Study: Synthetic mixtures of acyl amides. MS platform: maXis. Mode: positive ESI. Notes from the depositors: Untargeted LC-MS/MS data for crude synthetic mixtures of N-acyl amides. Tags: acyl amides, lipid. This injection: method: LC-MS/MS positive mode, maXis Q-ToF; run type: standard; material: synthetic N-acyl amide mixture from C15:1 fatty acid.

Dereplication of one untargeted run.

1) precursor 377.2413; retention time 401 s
1. 110.071 12
2. 113.068 5 [C3H10N2NaO+]
3. 135.119 5
4. 138.017 13 [C4H5NNaO3+]
5. 155.043 100 [C4H8N2NaO3+]
6. 156.046 5
7. 156.076 8
8. 159.076 12 [C6H11N2O3+]
9. 360.214 22 [C19H31NNaO4+ (loss of NH3)]
10. 377.242 75 [C19H34N2NaO4+ (precursor)]
Result: C19H34N2NaO4+; most likely C19H34N2O4 as [M+Na]+. No structure assigned. Likely class: Carboxylic acids and derivatives.

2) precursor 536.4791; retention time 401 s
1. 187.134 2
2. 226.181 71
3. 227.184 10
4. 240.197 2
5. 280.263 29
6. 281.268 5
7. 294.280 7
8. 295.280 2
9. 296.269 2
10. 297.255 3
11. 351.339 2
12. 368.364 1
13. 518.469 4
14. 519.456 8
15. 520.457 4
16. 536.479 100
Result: Unassigned.

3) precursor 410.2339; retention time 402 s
1. 124.036 11 [C4H7NNaO2+]
2. 139.024 10
3. 142.029 3
4. 152.032 7 [C5H7NNaO3+]
5. 166.048 5
6. 171.009 2
7. 180.061 3
8. 188.036 47 [C5H11NNaO3S+]
9. 189.038 3
10. 190.030 2
11. 222.110 13 [C10H17NNaO3+ (loss of C10H20OS)]
12. 262.140 2
13. 276.157 6 [C14H23NNaO3+ (loss of C6H14OS)]
14. 277.162 4 [C17H25OS+ (loss of C3H12NNaO3)]
15. 290.173 7 [C15H25NNaO3+ (loss of C5H12OS)]
16. 319.211 21
17. 320.216 6
18. 346.236 85 [C19H33NNaO3+ (loss of CH4OS)]
19. 347.239 18
20. 348.241 3
21. 382.211 2
22. 392.225 2
23. 395.216 3
24. 410.234 100 [C20H37NNaO4S+ (precursor)]
Result: C20H37NNaO4S+; most likely C20H37NO4S as [M+Na]+. No structure assigned. Likely class: Carboxylic acids and derivatives.

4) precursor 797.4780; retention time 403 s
1. 188.035 2
2. 346.236 15 [C19H33NNaO3+]
3. 347.238 3
4. 410.234 100
5. 411.237 23
6. 412.234 6
Result: C40H74N2NaO8S2+; most likely C20H37NO4S as [2M+Na]+. No structure assigned. Likely class: Carboxylic acids and derivatives. Another ion of the same compound would help confirm this.

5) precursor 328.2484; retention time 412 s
1. 79.054 6 [C6H7+]
2. 81.070 12 [C6H9+]
3. 83.085 8 [C6H11+]
4. 88.039 18 [C3H6NO2+]
5. 93.070 11 [C7H9+]
6. 95.085 12 [C7H11+]
7. 97.101 4
8. 106.049 100 [C3H8NO3+]
9. 107.053 3
10. 107.085 9 [C8H11+]
11. 109.100 8 [C8H13+]
12. 121.101 15 [C9H13+]
13. 123.116 7
14. 135.117 15 [C10H15+ (loss of C8H19NO4)]
15. 149.132 6 [C11H17+ (loss of C7H17NO4)]
16. 163.148 3
17. 205.195 6 [C15H25+ (loss of C3H9NO4)]
18. 223.205 6 [C15H27O+ (loss of C3H7NO3)]
19. 264.233 4 [C17H30NO+ (loss of CH2O2 + H2O)]
20. 310.238 8 [C18H32NO3+ (loss of H2O)]
21. 311.241 2
Result: The ion is C18H34NO4+. Likely class: Carboxylic acids and derivatives.

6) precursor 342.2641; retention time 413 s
1. 79.054 3
2. 81.070 5 [C6H9+]
3. 83.085 4
4. 84.044 3
5. 93.069 5 [C7H9+]
6. 95.085 6 [C7H11+]
7. 97.101 3
8. 102.054 20 [C4H8NO2+]
9. 107.085 4 [C8H11+]
10. 109.100 3
11. 120.065 100 [C4H10NO3+]
12. 121.068 4
13. 121.101 9 [C9H13+]
14. 123.116 4
15. 135.116 10 [C10H15+]
16. 149.132 3
17. 205.195 2
18. 223.205 3
19. 278.248 4 [C18H32NO+ (loss of CH2O2 + H2O)]
20. 324.253 12 [C19H34NO3+ (loss of H2O)]
21. 325.257 3
Result: The ion is C19H36NO4+. Likely class: Carboxylic acids and derivatives.

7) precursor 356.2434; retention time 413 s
1. 79.055 2
2. 81.070 8 [C6H9+]
3. 83.085 6 [C6H11+]
4. 88.039 48 [C3H6NO2+]
5. 93.069 7 [C7H9+]
6. 95.085 9 [C7H11+]
7. 97.100 6 [C7H13+]
8. 107.085 5 [C8H11+]
9. 109.101 7 [C8H13+]
10. 116.034 35 [C4H6NO3+]
11. 121.101 15 [C9H13+]
12. 123.117 5 [C9H15+]
13. 134.045 100 [C4H8NO4+]
14. 135.048 6
15. 135.116 17 [C10H15+]
16. 149.134 4
17. 205.194 3
18. 223.204 3
Result: C19H34NO5+; most likely C19H33NO5 as [M+H]+. No structure assigned. Likely class: Carboxylic acids and derivatives.

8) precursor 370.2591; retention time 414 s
1. 81.070 4 [C6H9+]
2. 83.085 3
3. 84.044 42 [C4H6NO+]
4. 85.047 3
5. 93.069 3
6. 95.085 4
7. 102.055 29 [C4H8NO2+]
8. 107.085 4
9. 109.101 3
10. 121.101 7 [C9H13+]
11. 123.115 3
12. 130.049 100 [C5H8NO3+]
13. 131.053 8
14. 135.117 6 [C10H15+]
15. 148.060 76 [C5H10NO4+]
16. 149.063 4
17. 149.131 3
18. 205.196 2
19. 223.206 3
Result: C20H36NO5+; most likely C20H35NO5 as [M+H]+. No structure assigned. Likely class: Carboxylic acids and derivatives.

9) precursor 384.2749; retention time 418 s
1. 95.085 2
2. 98.060 49 [C5H8NO+]
3. 99.063 4
4. 116.070 26 [C5H10NO2+]
5. 121.101 3
6. 135.117 3
7. 144.065 100 [C6H10NO3+]
8. 145.068 7
9. 162.076 41 [C6H12NO4+]
10. 163.078 3
Result: The ion is C21H38NO5+. Likely class: Fatty Acyls.

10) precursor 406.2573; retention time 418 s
1. 91.054 2 [C7H7+]
2. 99.081 2 [C6H11O+]
3. 119.050 5 [C8H7O+]
4. 121.063 7 [C6H10NaO+]
5. 123.044 11
6. 132.101 4
7. 136.076 21 [C8H10NO+]
8. 137.079 5
9. 138.052 5 [C5H9NNaO2+]
10. 147.043 5 [C9H7O2+]
11. 165.054 16 [C9H9O3+]
12. 166.052 6
13. 184.059 13 [C8H10NO4+]
14. 358.275 9
15. 359.277 5
16. 362.258 2
17. 378.232 2
18. 404.240 1
19. 406.257 100 [C21H37NNaO5+ (precursor)]
Result: C21H37NNaO5+; most likely C21H37NO5 as [M+Na]+. No structure assigned. Likely class: Fatty Acyls. Another ion of the same compound would help confirm this.

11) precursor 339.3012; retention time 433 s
1. 79.055 4 [C6H7+]
2. 81.070 9 [C6H9+]
3. 93.071 8
4. 99.093 8
5. 100.075 100 [C5H10NO+]
6. 107.085 5 [C8H11+]
7. 117.102 36 [C5H13N2O+]
8. 120.066 5
9. 121.100 6
10. 123.114 4
11. 135.116 11 [C10H15+]
12. 149.130 4
13. 205.196 7
14. 209.077 5
15. 294.281 24
16. 295.287 5
17. 311.306 8 [C19H39N2O+ (loss of CO)]
Result: The ion is C20H39N2O2+.

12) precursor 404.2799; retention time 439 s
1. 91.054 4 [C7H7+]
2. 119.049 11 [C8H7O+]
3. 123.044 16
4. 136.075 100 [C8H10NO+]
5. 137.079 9
6. 147.044 11 [C9H7O2+]
7. 165.055 59 [C9H9O3+]
8. 166.058 6
9. 182.081 29 [C9H12NO3+]
10. 183.085 3
Result: The ion is C24H38NO4+. Likely class: Carboxylic acids and derivatives.

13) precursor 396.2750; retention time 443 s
1. 81.071 3
2. 82.065 10 [C5H8N+]
3. 83.084 3
4. 93.068 3
5. 95.085 6 [C7H11+]
6. 97.065 5 [C6H9O+]
7. 97.101 5 [C7H13+]
8. 98.060 4
9. 107.087 4
10. 109.100 6
11. 110.060 12 [C6H8NO+]
12. 111.043 13 [C6H7O2+]
13. 111.118 3
14. 113.059 8 [C6H9O2+]
15. 114.053 8
16. 120.041 3
17. 121.102 11
18. 123.118 5
19. 128.070 12 [C6H10NO2+]
20. 135.115 9
21. 138.056 15
22. 139.038 34 [C7H7O3+]
23. 144.078 4
24. 149.132 5 [C11H17+]
25. 156.065 100 [C7H10NO3+]
26. 157.049 25 [C7H9O4+]
27. 174.076 25 [C7H12NO4+]
28. 205.196 10
29. 209.080 5 [C11H13O4+ (loss of C11H25NO)]
30. 223.203 6
31. 224.206 3
32. 252.234 5
33. 280.262 3
34. 322.276 11
35. 368.209 3
36. 396.273 22 [C22H38NO5+ (precursor)]
Result: The ion is C22H38NO5+.

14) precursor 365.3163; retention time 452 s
1. 98.060 15 [C5H8NO+]
2. 125.107 4 [C7H13N2+]
3. 126.091 100 [C7H12NO+]
4. 127.093 12
5. 143.116 11
6. 163.073 2
Result: The ion is C22H41N2O2+.

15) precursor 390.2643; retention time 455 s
1. 81.071 2
2. 121.100 2 [C9H13+]
3. 122.061 3
4. 123.043 3
5. 135.117 4 [C10H15+]
6. 139.038 37
7. 140.042 3
8. 150.055 19
9. 151.039 100 [C8H7O3+]
10. 152.043 9
11. 168.066 15 [C8H10NO3+]
Result: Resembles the [M+H]+ spectrum of FA 15:1 amide of dopamine (m/z 376.2846); the precursor differs by +O -H2. Formula C23H35NO4, [M+H]+. Treat the relationship as a lead only.

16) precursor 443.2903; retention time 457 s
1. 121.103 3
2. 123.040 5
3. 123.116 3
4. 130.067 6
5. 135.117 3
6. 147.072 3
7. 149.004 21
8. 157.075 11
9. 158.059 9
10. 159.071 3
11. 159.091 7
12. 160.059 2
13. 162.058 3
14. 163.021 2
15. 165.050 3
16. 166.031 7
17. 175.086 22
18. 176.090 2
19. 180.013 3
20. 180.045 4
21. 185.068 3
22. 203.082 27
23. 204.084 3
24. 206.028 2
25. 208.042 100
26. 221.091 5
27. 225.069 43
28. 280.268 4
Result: No annotation.

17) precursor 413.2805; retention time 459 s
1. 107.084 4
2. 118.062 5
3. 123.042 5
4. 130.066 9
5. 144.080 14 [C10H10N+]
6. 146.060 40 [C9H8NO+]
7. 159.089 41
8. 160.074 4
9. 160.093 8
10. 187.082 5
11. 188.071 100 [C11H10NO2+]
12. 189.072 9
13. 193.088 4
14. 205.099 13
15. 223.096 6
16. 355.108 13
17. 376.209 4
18. 411.242 6
Result: [M+H]+ of FA 14:1 amide of tryptophan, C25H36N2O3; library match, given at the level the spectrum supports. Belongs to N-acyl amide.

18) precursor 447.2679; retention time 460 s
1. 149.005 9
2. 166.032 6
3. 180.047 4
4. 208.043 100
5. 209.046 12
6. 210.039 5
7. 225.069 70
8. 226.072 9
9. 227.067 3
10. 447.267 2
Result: Unknown.
